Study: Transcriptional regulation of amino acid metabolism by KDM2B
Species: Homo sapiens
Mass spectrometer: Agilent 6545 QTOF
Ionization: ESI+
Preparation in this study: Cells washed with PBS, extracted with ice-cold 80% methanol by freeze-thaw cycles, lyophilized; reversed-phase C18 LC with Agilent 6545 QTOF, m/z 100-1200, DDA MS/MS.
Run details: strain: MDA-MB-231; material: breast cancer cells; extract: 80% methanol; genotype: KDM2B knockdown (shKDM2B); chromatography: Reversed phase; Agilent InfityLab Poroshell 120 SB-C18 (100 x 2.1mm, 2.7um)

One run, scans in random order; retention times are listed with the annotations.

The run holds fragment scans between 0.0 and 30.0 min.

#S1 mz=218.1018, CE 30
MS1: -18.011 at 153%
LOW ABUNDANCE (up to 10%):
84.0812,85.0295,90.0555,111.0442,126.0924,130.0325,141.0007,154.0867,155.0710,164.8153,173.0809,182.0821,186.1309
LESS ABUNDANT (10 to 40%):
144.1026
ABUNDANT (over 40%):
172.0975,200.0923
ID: C9H16NO5+; most likely C9H15NO5 as [M+H]+. No structure assigned. Observed at 3.3 min.

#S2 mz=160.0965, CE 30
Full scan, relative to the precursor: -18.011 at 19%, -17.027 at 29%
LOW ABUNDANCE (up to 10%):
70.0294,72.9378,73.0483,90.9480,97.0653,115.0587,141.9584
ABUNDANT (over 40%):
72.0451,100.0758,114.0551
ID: C7H14NO3+; most likely C7H13NO3 as [M+H]+. No structure assigned. Observed at 4.3 min.

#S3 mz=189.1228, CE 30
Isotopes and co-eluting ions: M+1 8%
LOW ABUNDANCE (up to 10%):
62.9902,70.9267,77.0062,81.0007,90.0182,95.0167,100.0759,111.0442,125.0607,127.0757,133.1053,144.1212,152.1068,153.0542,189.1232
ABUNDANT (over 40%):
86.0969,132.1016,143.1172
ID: C8H17N2O3+; most likely C8H16N2O3 as [M+H]+. No structure assigned. Observed at 4.4 min.
Possible structures for C8H16N2O3 [M+H]+ (probability): 0.15 Gly-Ile, CCC(C)C(NC(=O)CN)C(=O)O; 0.12 Gly-Leu, CC(C)CC(NC(=O)CN)C(=O)O; 0.73 other

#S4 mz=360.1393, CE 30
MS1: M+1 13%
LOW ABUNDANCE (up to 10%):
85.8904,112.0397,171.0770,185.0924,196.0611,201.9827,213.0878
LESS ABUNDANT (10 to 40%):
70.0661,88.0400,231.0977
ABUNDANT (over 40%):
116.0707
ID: C14H22N3O8+; most likely C14H21N3O8 as [M+H]+. No structure assigned. Observed at 3.8 min.
Possible structures for C14H21N3O8 [M+H]+ (probability): 0.07 Glu-Asp-Pro, NC(CCC(=O)O)C(=O)NC(CC(=O)O)C(=O)N1CCCC1C(=O)O; 0.06 CC(=O)NC(CO)C(=O)NC(CC(=O)O)C(=O)N1CCCC1C(=O)O (in silico); 0.87 other

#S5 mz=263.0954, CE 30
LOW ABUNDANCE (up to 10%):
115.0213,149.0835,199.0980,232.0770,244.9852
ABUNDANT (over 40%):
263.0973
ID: Fragments: 199.0980 C11H11N4+, 149.0835 C7H9N4+. Best structure, with high confidence: Thiochrome, CC1=C(CCO)SC2=Nc3nc(C)ncc3CN21 (C12H14N4OS, [M+H]+). Observed at 4.1 min.
Possible structures for C12H14N4OS [M+H]+ (probability): 0.97 Thiochrome, CC1=C(CCO)SC2=Nc3nc(C)ncc3CN21; 0.03 other

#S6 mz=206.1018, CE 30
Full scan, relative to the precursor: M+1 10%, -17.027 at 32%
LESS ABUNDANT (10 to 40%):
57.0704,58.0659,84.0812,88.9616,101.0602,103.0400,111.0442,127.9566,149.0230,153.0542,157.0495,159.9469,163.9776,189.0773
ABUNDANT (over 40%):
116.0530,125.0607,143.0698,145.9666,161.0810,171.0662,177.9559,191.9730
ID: Assigned ions: 171.0662 C8H11O4+, 143.0698 C7H11O3+, 125.0607 C7H9O2+. Ion formula C8H16NO5+; adduct and structure open. Observed at 4.1 min.

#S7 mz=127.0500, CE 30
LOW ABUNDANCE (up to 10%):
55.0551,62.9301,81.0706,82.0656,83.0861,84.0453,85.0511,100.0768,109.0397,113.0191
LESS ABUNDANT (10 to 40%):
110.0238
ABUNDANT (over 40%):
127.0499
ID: Fragments: 110.0238 C5H4NO2+, 109.0397 C5H5N2O+, 84.0453 C4H6NO+, 55.0551 C4H7+. C5H7N2O2+; most likely C5H6N2O2 as [M+H]+. No structure assigned. Observed at 4.0 min.
Possible structures for C5H6N2O2 [M+H]+ (probability): 0.38 Thymine, Cc1cnc(O)nc1O; 0.04 6-methyl-1H-pyrimidine-2,4-dione, Cc1cc(=O)[nH]c(=O)[nH]1; 0.03 6-hydroxy-5-methyl-1H-pyrazin-2-one, Cc1ncc(=O)[nH]c1O; 0.55 other

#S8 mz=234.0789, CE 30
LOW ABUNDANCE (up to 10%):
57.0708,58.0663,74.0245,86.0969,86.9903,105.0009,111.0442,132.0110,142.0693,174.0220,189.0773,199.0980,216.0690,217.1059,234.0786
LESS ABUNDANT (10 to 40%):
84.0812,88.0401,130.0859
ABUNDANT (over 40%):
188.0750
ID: C9H16NO4S+; most likely C9H15NO4S as [M+H]+. No structure assigned. Observed at 5.0 min.
Possible structures for C9H15NO4S [M+H]+ (probability): 0.15 CC(C)CC1(C(=O)O)NC(C(=O)O)CS1 (in silico); 0.85 other

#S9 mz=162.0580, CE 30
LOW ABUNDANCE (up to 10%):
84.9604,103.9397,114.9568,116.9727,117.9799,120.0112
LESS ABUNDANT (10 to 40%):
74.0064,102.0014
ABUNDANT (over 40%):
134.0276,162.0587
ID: Ion formula C6H12NO2S+; adduct and structure open. Another ion of the same compound would help confirm this. Observed at 3.5 min.

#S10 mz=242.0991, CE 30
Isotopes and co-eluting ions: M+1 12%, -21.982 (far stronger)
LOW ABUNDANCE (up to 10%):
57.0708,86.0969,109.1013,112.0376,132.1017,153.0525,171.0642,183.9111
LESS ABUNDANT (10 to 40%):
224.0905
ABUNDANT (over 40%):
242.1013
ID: Ion formula C9H17NNaO5+; adduct and structure open. Observed at 4.5 min.

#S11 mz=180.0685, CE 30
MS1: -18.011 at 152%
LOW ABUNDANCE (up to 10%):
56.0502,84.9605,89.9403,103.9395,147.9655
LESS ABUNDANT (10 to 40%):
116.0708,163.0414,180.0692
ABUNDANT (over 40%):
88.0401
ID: Fragment formulas: 116.0708 C5H10NO2+, 88.0401 C3H6NO2+, 56.0502 C3H6N+. C6H14NO3S+; most likely C6H13NO3S as [M+H]+. No structure assigned. Observed at 3.5 min.

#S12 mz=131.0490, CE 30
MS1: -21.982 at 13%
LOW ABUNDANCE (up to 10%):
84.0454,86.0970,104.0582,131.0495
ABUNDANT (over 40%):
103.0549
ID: Ion formula C9H7O+; adduct and structure open. Observed at 3.8 min.
Possible structures for C9H8O2 [M+H-H2O]+ (probability): 0.30 Cinnamic acid, O=C(O)C=Cc1ccccc1; 0.70 other
